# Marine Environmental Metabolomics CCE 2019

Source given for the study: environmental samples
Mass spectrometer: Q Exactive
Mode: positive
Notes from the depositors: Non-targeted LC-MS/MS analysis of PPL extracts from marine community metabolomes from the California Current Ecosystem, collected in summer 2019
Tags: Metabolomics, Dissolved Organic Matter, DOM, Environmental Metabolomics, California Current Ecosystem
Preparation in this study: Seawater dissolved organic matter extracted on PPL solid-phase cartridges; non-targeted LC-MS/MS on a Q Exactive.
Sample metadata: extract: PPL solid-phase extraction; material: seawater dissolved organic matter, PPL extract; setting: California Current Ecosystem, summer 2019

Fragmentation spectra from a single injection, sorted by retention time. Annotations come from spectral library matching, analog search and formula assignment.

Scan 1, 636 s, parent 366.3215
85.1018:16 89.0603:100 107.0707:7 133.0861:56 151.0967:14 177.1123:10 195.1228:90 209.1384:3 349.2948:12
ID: Ion C19H44NO5+, likely [M+NH4]+ of C19H40O5; structure open. Likely class: Organooxygen compounds. Confidence 0.99.
Peak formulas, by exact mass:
  349.2948: C19H41O5+ (loss of NH3)
  195.1228: C8H19O5+ (loss of C11H25N)
  151.0967: C6H15O4+
  107.0707: C4H11O3+
  85.1018: C6H13+
Chance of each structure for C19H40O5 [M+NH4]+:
  2-[2-[2-(2-undecoxyethoxy)ethoxy]ethoxy]ethanol, CCCCCCCCCCCOCCOCCOCCOCCO: 0.49
  none of these: 0.51

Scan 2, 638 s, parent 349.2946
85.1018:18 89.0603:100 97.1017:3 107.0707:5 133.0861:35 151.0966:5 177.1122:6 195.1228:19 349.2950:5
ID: Ion C19H41O5+, likely [M+H]+ of C19H40O5; structure open. Likely class: Organooxygen compounds. Confidence 0.99.
Peak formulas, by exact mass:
  349.2950: C19H41O5+ precursor
  195.1228: C8H19O5+ (loss of C11H22)
  151.0966: C6H15O4+ (loss of C13H26O)
  107.0707: C4H11O3+
  85.1018: C6H13+
Chance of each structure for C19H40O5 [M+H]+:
  2-[2-[2-(2-undecoxyethoxy)ethoxy]ethoxy]ethanol, CCCCCCCCCCCOCCOCCOCCOCCO: 0.43
  2-[2-[2-[2-(3-methyldecoxy)ethoxy]ethoxy]ethoxy]ethanol, CCCCCCCC(C)CCOCCOCCOCCOCCO: 0.06
  2-[2-[2-[2-(2-methyldecoxy)ethoxy]ethoxy]ethoxy]ethanol, CCCCCCCCC(C)COCCOCCOCCOCCO: 0.05
  2-[2-[2-[2-(9-methyldecoxy)ethoxy]ethoxy]ethoxy]ethanol, CC(C)CCCCCCCCOCCOCCOCCOCCO: 0.04
  2-[2-[2-[2-(4-methyldecoxy)ethoxy]ethoxy]ethoxy]ethanol, CCCCCCC(C)CCCOCCOCCOCCOCCO: 0.03
  none of these: 0.39

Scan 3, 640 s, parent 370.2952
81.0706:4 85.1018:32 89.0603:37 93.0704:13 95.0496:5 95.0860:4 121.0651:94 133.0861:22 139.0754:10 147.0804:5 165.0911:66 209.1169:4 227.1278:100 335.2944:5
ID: Ion C21H40NO4+, likely [M+NH4]+ of C21H36O4; structure open. Confidence 0.99.
Peak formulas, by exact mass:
  227.1278: C12H19O4+ (loss of C9H21N)
  165.0911: C10H13O2+
  147.0804: C10H11O+
  139.0754: C8H11O2+
  121.0651: C8H9O+
  95.0860: C7H11+
  95.0496: C6H7O+
  93.0704: C7H9+
  85.1018: C6H13+
Chance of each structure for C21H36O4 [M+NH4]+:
  CCCCCCC(C)(C)c1ccc(OCCOCCOCCO)cc1: 0.29
  none of these: 0.71

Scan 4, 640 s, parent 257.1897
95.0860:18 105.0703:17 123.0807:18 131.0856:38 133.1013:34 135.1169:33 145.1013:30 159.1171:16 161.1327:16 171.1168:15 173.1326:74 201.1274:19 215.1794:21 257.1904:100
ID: Ion formula C18H25O+; adduct and structure open. Confidence 1.00.
Peak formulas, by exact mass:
  257.1904: C18H25O+ precursor
  215.1794: C16H23+ (loss of C2H2O)
  201.1274: C14H17O+ (loss of C4H8)
  173.1326: C13H17+ (loss of C5H8O)
  171.1168: C13H15+ (loss of C5H10O)
  161.1327: C12H17+ (loss of C6H8O)
  159.1171: C12H15+ (loss of C6H10O)
  145.1013: C11H13+ (loss of C7H12O)
  135.1169: C10H15+ (loss of C8H10O)
  133.1013: C10H13+ (loss of C8H12O)
  131.0856: C10H11+ (loss of C8H14O)
  123.0807: C8H11O+ (loss of C10H14)
  105.0703: C8H9+ (loss of C10H16O)
  95.0860: C7H11+ (loss of C11H14O)

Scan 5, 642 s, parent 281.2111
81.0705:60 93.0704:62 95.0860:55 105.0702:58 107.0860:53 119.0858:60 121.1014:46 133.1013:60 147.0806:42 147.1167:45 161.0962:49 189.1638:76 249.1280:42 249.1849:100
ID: Ion formula C17H29O3+; adduct and structure open. Confidence 1.00.
Peak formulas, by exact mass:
  249.1849: C16H25O2+ (loss of CH4O)
  189.1638: C14H21+ (loss of C3H8O3)
  147.1167: C11H15+ (loss of C6H14O3)
  147.0806: C10H11O+ (loss of C7H18O2)
  133.1013: C10H13+ (loss of C7H16O3)
  121.1014: C9H13+ (loss of C8H16O3)
  119.0858: C9H11+ (loss of C8H18O3)
  107.0860: C8H11+ (loss of C9H18O3)
  105.0702: C8H9+ (loss of C9H20O3)
  95.0860: C7H11+ (loss of C10H18O3)
  93.0704: C7H9+ (loss of C10H20O3)
  81.0705: C6H9+

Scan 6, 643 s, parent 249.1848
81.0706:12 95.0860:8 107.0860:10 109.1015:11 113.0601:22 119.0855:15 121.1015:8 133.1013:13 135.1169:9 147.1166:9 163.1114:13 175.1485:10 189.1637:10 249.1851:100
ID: Ion formula C16H25O2+; adduct and structure open. Confidence 1.00. May be an in-source fragment of 5.
Peak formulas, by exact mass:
  249.1851: C16H25O2+ precursor
  189.1637: C14H21+ (loss of C2H4O2)
  175.1485: C13H19+ (loss of C3H6O2)
  163.1114: C11H15O+ (loss of C5H10O)
  147.1166: C11H15+ (loss of C5H10O2)
  135.1169: C10H15+ (loss of C6H10O2)
  133.1013: C10H13+ (loss of C6H12O2)
  121.1015: C9H13+ (loss of C7H12O2)
  119.0855: C9H11+ (loss of C7H14O2)
  113.0601: C6H9O2+ (loss of C10H16)
  109.1015: C8H13+ (loss of C8H12O2)
  107.0860: C8H11+ (loss of C8H14O2)
  95.0860: C7H11+ (loss of C9H14O2)
  81.0706: C6H9+ (loss of C10H16O2)

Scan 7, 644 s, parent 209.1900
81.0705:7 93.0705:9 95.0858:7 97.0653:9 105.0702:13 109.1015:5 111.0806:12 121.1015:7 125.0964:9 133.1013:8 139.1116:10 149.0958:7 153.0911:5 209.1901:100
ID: Ion formula C14H25O+; adduct and structure open. Confidence 1.00.
Peak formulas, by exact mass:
  209.1901: C14H25O+ precursor
  139.1116: C9H15O+ (loss of C5H10)
  125.0964: C8H13O+ (loss of C6H12)
  121.1015: C9H13+ (loss of C5H12O)
  111.0806: C7H11O+ (loss of C7H14)
  109.1015: C8H13+ (loss of C6H12O)
  105.0702: C8H9+ (loss of C6H16O)
  97.0653: C6H9O+ (loss of C8H16)
  95.0858: C7H11+ (loss of C7H14O)
  93.0705: C7H9+ (loss of C7H16O)
  81.0705: C6H9+ (loss of C8H16O)

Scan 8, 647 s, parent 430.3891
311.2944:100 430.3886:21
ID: Ion formula C25H52NO4+; adduct and structure open. Likely class: Fatty Acyls. Confidence 0.93.
Peak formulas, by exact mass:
  430.3886: C25H52NO4+ precursor
  311.2944: C20H39O2+ (loss of C5H13NO2)

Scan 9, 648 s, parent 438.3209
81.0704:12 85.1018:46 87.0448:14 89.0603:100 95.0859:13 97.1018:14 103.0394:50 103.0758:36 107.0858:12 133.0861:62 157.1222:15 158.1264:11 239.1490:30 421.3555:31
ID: Ion formula C25H44NO5+; adduct and structure open. Confidence 0.91.
Peak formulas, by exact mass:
  157.1222: C9H17O2+
  107.0858: C8H11+
  103.0758: C5H11O2+
  103.0394: C4H7O3+
  97.1018: C7H13+
  95.0859: C7H11+
  87.0448: C4H7O2+
  85.1018: C6H13+
  81.0704: C6H9+

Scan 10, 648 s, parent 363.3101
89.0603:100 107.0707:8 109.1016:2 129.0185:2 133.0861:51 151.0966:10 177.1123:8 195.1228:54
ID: Ion C20H43O5+, likely [M+H]+ of C20H42O5; structure open. Confidence 0.98.
Peak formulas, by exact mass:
  195.1228: C8H19O5+ (loss of C12H24)
  151.0966: C6H15O4+
  107.0707: C4H11O3+
Chance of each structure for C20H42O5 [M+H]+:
  3,6,9,12-Tetraoxatetracosan-1-ol, CCCCCCCCCCCCOCCOCCOCCOCCO: 0.30
  2-[2-[2-(2-dodecan-2-yloxyethoxy)ethoxy]ethoxy]ethanol, CCCCCCCCCCC(C)OCCOCCOCCOCCO: 0.08
  none of these: 0.62

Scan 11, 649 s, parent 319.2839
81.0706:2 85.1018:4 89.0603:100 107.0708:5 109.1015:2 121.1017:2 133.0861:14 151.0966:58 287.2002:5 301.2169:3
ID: C18H38O4, [M+H]+: Triethylene Glycol Monododecyl Ether or an isomer (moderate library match). CCCCCCCCCCCCOCCOCCOCCO Chain, branch and double-bond positions are not determined.
Peak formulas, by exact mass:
  151.0966: C6H15O4+ (loss of C12H24)
  107.0708: C4H11O3+
  85.1018: C6H13+

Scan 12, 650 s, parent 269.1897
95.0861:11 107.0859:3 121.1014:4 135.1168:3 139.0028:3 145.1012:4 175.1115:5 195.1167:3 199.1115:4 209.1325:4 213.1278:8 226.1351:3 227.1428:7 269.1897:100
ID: Ion formula C19H25O+; adduct and structure open. Confidence 1.00.
Peak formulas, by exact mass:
  269.1897: C19H25O+ precursor
  227.1428: C16H19O+ (loss of C3H6)
  226.1351: C16H18O+•
  213.1278: C15H17O+ (loss of C4H8)
  209.1325: C16H17+ (loss of C3H8O)
  199.1115: C14H15O+ (loss of C5H10)
  195.1167: C15H15+ (loss of C4H10O)
  175.1115: C12H15O+ (loss of C7H10)
  145.1012: C11H13+ (loss of C8H12O)
  135.1168: C10H15+ (loss of C9H10O)
  121.1014: C9H13+ (loss of C10H12O)
  107.0859: C8H11+ (loss of C11H14O)
  95.0861: C7H11+ (loss of C12H14O)

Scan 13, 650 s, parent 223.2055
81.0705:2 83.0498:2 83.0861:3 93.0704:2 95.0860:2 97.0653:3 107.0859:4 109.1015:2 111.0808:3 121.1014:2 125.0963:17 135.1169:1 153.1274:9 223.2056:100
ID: Ion formula C15H27O+; adduct and structure open. Confidence 1.00.
Peak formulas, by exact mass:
  223.2056: C15H27O+ precursor
  153.1274: C10H17O+ (loss of C5H10)
  135.1169: C10H15+ (loss of C5H12O)
  125.0963: C8H13O+ (loss of C7H14)
  121.1014: C9H13+ (loss of C6H14O)
  111.0808: C7H11O+ (loss of C8H16)
  109.1015: C8H13+ (loss of C7H14O)
  107.0859: C8H11+ (loss of C7H16O)
  97.0653: C6H9O+ (loss of C9H18)
  95.0860: C7H11+ (loss of C8H16O)
  93.0704: C7H9+ (loss of C8H18O)
  83.0861: C6H11+ (loss of C9H16O)
  83.0498: C5H7O+ (loss of C10H20)
  81.0705: C6H9+ (loss of C9H18O)

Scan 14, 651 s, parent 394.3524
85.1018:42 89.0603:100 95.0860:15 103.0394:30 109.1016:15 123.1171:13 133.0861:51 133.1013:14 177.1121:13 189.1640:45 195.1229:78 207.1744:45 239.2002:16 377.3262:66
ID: Ion C21H48NO5+, likely [M+NH4]+ of C21H44O5; structure open. Likely class: Organooxygen compounds. Confidence 0.92.
Peak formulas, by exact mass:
  377.3262: C21H45O5+ (loss of NH3)
  207.1744: C14H23O+ (loss of C7H25NO4)
  195.1229: C8H19O5+ (loss of C13H29N)
  189.1640: C14H21+
  133.1013: C10H13+
  123.1171: C9H15+
  109.1016: C8H13+
  103.0394: C4H7O3+
  95.0860: C7H11+
  85.1018: C6H13+
Chance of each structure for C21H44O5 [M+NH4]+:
  2-[2-[2-(2-tridecoxyethoxy)ethoxy]ethoxy]ethanol, CCCCCCCCCCCCCOCCOCCOCCOCCO: 0.39
  2-[2-[2-[2-(11-methyldodecoxy)ethoxy]ethoxy]ethoxy]ethanol, CC(C)CCCCCCCCCCOCCOCCOCCOCCO: 0.11
  CCCCCCCCCC(C)CCOCCOCCOCCOCCO (in silico): 0.03
  none of these: 0.47

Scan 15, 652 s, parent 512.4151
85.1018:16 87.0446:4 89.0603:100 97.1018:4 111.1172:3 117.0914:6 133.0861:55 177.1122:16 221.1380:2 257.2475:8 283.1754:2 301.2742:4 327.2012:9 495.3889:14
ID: Level 3: related to the [M+NH4]+ ion of Polidocanol, CCCCCCCCCCCCOCCOCCOCCOCCOCCOCCOCCOCCOCCO, with -C4H8O2 (-88.0524 Da). So [M+NH4]+ of C26H54O8. The link is tentative.
Peak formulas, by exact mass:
  283.1754: C12H27O7+
  257.2475: C16H33O2+
  177.1122: C8H17O4+
  133.0861: C6H13O3+
  117.0914: C6H13O2+
  111.1172: C8H15+
  97.1018: C7H13+
  89.0603: C4H9O2+
  87.0446: C4H7O2+
  85.1018: C6H13+

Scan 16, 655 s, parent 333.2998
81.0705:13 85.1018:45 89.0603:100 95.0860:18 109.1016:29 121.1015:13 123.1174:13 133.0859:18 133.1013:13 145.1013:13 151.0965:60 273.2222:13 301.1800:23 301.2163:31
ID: Ion C19H41O4+, likely [M+H]+ of C19H40O4; structure open. Confidence 0.90.
Peak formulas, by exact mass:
  151.0965: C6H15O4+ (loss of C13H26)
  133.1013: C10H13+
  123.1174: C9H15+
  121.1015: C9H13+
  109.1016: C8H13+
  95.0860: C7H11+
  85.1018: C6H13+
  81.0705: C6H9+
Chance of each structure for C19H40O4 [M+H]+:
  2-[2-(2-tridecoxyethoxy)ethoxy]ethanol, CCCCCCCCCCCCCOCCOCCOCCO: 0.51
  none of these: 0.49

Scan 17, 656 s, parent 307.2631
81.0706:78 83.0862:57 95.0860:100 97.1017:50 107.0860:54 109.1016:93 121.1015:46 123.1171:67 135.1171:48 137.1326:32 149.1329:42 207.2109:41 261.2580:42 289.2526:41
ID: Ion formula C20H35O2+; adduct and structure open. Confidence 1.00.
Peak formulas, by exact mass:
  289.2526: C20H33O+ (loss of H2O)
  261.2580: C19H33+ (loss of CH2O2)
  207.2109: C15H27+ (loss of C5H8O2)
  149.1329: C11H17+ (loss of C9H18O2)
  137.1326: C10H17+ (loss of C10H18O2)
  135.1171: C10H15+ (loss of C10H20O2)
  123.1171: C9H15+ (loss of C11H20O2)
  121.1015: C9H13+ (loss of C11H22O2)
  109.1016: C8H13+ (loss of C12H22O2)
  107.0860: C8H11+
  97.1017: C7H13+
  95.0860: C7H11+
  83.0862: C6H11+
  81.0706: C6H9+

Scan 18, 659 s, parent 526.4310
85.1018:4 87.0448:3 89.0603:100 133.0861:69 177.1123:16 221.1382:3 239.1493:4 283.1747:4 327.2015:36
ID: Ion C27H60NO8+, likely [M+NH4]+ of C27H56O8; structure open. Likely class: Organooxygen compounds. Confidence 0.99.
Peak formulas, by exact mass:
  327.2015: C14H31O8+ (loss of C13H29N)
Chance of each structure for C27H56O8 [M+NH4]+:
  CCCCCCCCCCCCCOCCOCCOCCOCCOCCOCCOCCO: 0.19
  CCCCCCCCCCCC(C)OCCOCCOCCOCCOCCOCCOCCO (in silico): 0.10
  none of these: 0.71

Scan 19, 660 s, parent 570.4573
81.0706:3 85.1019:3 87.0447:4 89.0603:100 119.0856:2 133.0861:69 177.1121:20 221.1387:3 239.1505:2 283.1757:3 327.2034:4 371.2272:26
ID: Ion C29H64NO9+, likely [M+NH4]+ of C29H60O9; structure open. Likely class: Organooxygen compounds. Confidence 0.95.
Peak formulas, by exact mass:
  177.1121: C8H17O4+
  133.0861: C6H13O3+
  89.0603: C4H9O2+
  87.0447: C4H7O2+
Chance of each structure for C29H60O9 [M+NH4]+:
  CCCCCCCCCCCC(C)OCCOCCOCCOCCOCCOCCOCCOCCO: 0.26
  CCCCCCCCCCCCCOCCOCCOCCOCCOCCOCCOCCOCCO: 0.14
  CCCCCCCCCCC(CC)OCCOCCOCCOCCOCCOCCOCCOCCO (in silico): 0.04
  CCCCCCC(CCCCCC)OCCOCCOCCOCCOCCOCCOCCOCCO (in silico): 0.03
  none of these: 0.53

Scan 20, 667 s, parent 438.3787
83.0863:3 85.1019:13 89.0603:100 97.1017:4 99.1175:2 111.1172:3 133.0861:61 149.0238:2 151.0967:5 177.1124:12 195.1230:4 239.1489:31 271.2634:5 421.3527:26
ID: Ion C23H52NO6+, likely [M+NH4]+ of C23H48O6; structure open. Likely class: Organooxygen compounds. Confidence 0.99.
Peak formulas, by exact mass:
  421.3527: C23H49O6+ (loss of NH3)
  239.1489: C10H23O6+ (loss of C13H29N)
  151.0967: C6H15O4+
  85.1019: C6H13+
Chance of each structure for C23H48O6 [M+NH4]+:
  2-[2-[2-[2-(2-tridecoxyethoxy)ethoxy]ethoxy]ethoxy]ethanol, CCCCCCCCCCCCCOCCOCCOCCOCCOCCO: 0.30
  none of these: 0.70

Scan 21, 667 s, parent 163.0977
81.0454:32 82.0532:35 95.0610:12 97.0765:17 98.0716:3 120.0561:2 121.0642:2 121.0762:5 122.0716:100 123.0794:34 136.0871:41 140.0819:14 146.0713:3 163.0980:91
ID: Ion formula C8H11N4+; adduct and structure open. Confidence 1.00.
Peak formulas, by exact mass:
  163.0980: C8H11N4+ precursor
  136.0871: C7H10N3+ (loss of HCN)
  123.0794: C6H9N3+•
  122.0716: C6H8N3+ (loss of C2H3N)
  121.0762: C7H9N2+ (loss of CH2N2)
  97.0765: C5H9N2+ (loss of C3H2N2)
  95.0610: C5H7N2+ (loss of C3H4N2)
  81.0454: C4H5N2+ (loss of C4H6N2)

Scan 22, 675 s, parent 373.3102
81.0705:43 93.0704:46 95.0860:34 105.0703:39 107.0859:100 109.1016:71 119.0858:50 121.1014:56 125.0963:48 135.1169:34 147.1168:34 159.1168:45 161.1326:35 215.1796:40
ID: Ion formula C25H41O2+; adduct and structure open. Confidence 1.00.
Peak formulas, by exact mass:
  215.1796: C16H23+ (loss of C9H18O2)
  161.1326: C12H17+
  159.1168: C12H15+
  147.1168: C11H15+
  135.1169: C10H15+
  125.0963: C8H13O+
  121.1014: C9H13+
  119.0858: C9H11+
  109.1016: C8H13+
  107.0859: C8H11+
  105.0703: C8H9+
  95.0860: C7H11+
  93.0704: C7H9+
  81.0705: C6H9+

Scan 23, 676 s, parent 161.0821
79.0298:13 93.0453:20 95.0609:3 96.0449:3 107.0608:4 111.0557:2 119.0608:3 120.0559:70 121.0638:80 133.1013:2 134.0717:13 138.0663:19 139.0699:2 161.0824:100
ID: Ion formula C8H9N4+; adduct and structure open. Confidence 1.00.
Peak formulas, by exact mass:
  161.0824: C8H9N4+ precursor
  134.0717: C7H8N3+ (loss of HCN)
  121.0638: C6H7N3+•
  120.0559: C6H6N3+ (loss of C2H3N)
  107.0608: C6H7N2+ (loss of C2H2N2)
  93.0453: C5H5N2+ (loss of C3H4N2)
  79.0298: C4H3N2+ (loss of C4H6N2)

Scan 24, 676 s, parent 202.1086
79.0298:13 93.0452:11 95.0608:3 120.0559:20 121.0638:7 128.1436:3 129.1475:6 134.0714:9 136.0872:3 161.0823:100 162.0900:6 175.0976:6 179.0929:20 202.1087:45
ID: Ion formula C10H12N5+; adduct and structure open. Confidence 0.99.
Peak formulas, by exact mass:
  202.1087: C10H12N5+ precursor
  175.0976: C9H11N4+ (loss of HCN)
  161.0823: C8H9N4+ (loss of C2H3N)
  134.0714: C7H8N3+ (loss of C3H4N2)
  120.0559: C6H6N3+ (loss of C4H6N2)
  93.0452: C5H5N2+ (loss of C5H7N3)
  79.0298: C4H3N2+ (loss of C6H9N3)

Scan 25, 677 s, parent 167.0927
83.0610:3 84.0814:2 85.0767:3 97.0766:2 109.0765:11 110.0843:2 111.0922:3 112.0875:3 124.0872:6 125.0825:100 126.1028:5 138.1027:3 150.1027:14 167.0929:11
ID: Ion C7H11N4O+, likely [M+H]+ of C7H10N4O; structure open. Likely class: Organonitrogen compounds. Confidence 0.91.
Peak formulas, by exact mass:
  167.0929: C7H11N4O+ precursor
  125.0825: C5H9N4+ (loss of C2H2O)
  124.0872: C6H10N3+ (loss of HNCO)
  109.0765: C6H9N2+ (loss of CH2N2O)
Chance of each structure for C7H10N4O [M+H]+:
  CC(=O)Nc1nc(C)nc(C)n1 (in silico): 0.09
  CC(=O)Nc1nnc(C)c(C)n1 (in silico): 0.05
  N-(4-amino-2-methylpyrimidin-5-yl)acetamide, CC(=O)Nc1cnc(C)nc1N: 0.04
  none of these: 0.82

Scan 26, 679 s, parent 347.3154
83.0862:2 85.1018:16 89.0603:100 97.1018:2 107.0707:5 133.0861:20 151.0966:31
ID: Ion formula C20H43O4+; adduct and structure open. Likely class: Organooxygen compounds. Confidence 1.00.
Peak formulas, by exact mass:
  151.0966: C6H15O4+ (loss of C14H28)
  107.0707: C4H11O3+
  85.1018: C6H13+

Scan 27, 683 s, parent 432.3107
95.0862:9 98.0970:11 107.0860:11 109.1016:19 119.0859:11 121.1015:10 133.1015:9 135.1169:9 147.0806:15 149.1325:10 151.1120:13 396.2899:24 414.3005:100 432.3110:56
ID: Ion formula C26H42NO4+; adduct and structure open. Confidence 1.00.
Peak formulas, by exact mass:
  432.3110: C26H42NO4+ precursor
  414.3005: C26H40NO3+ (loss of H2O)
  396.2899: C26H38NO2+ (loss of 2 H2O)
  151.1120: C10H15O+
  149.1325: C11H17+
  147.0806: C10H11O+
  135.1169: C10H15+
  133.1015: C10H13+
  121.1015: C9H13+
  119.0859: C9H11+
  109.1016: C8H13+
  107.0860: C8H11+
  98.0970: C6H12N+
  95.0862: C7H11+

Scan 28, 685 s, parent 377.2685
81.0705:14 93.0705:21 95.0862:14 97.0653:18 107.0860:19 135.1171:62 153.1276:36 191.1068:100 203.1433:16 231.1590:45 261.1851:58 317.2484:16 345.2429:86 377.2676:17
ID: Ion C23H37O4+, likely [M+H]+ of C23H36O4; structure open. Confidence 0.95.
Peak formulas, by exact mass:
  377.2676: C23H37O4+ precursor
  345.2429: C22H33O3+ (loss of CH4O)
  317.2484: C21H33O2+ (loss of C2H4O2)
  261.1851: C17H25O2+ (loss of C6H12O2)
  231.1590: C12H23O4+ (loss of C11H14)
  203.1433: C14H19O+ (loss of C9H18O3)
  191.1068: C12H15O2+ (loss of C11H22O2)
  153.1276: C10H17O+
  135.1171: C10H15+
  107.0860: C8H11+
  97.0653: C6H9O+
  95.0862: C7H11+
  93.0705: C7H9+
  81.0705: C6H9+

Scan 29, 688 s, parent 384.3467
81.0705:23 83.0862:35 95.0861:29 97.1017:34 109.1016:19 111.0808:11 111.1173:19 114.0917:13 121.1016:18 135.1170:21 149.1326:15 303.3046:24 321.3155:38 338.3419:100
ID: Ion C23H46NO3+, likely [M+H]+ of C23H45NO3; structure open. Confidence 0.98.
Peak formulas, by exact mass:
  338.3419: C22H44NO+ (loss of CH2O2)
  321.3155: C22H41O+ (loss of CH5NO2)
  303.3046: C22H39+ (loss of CH7NO3)
  149.1326: C11H17+
  135.1170: C10H15+
  121.1016: C9H13+
  114.0917: C6H12NO+
  111.1173: C8H15+
  111.0808: C7H11O+
  109.1016: C8H13+
  97.1017: C7H13+
  95.0861: C7H11+
  83.0862: C6H11+
  81.0705: C6H9+
Chance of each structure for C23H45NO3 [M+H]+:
  23-amino-23-oxotricosanoic acid, NC(=O)CCCCCCCCCCCCCCCCCCCCCC(=O)O: 0.14
  none of these: 0.86

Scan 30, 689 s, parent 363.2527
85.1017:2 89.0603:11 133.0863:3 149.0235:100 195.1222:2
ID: Ion formula C22H35O4+; adduct and structure open. Likely class: Benzene and substituted derivatives. Confidence 0.99.
Peak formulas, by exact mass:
  149.0235: C8H5O3+
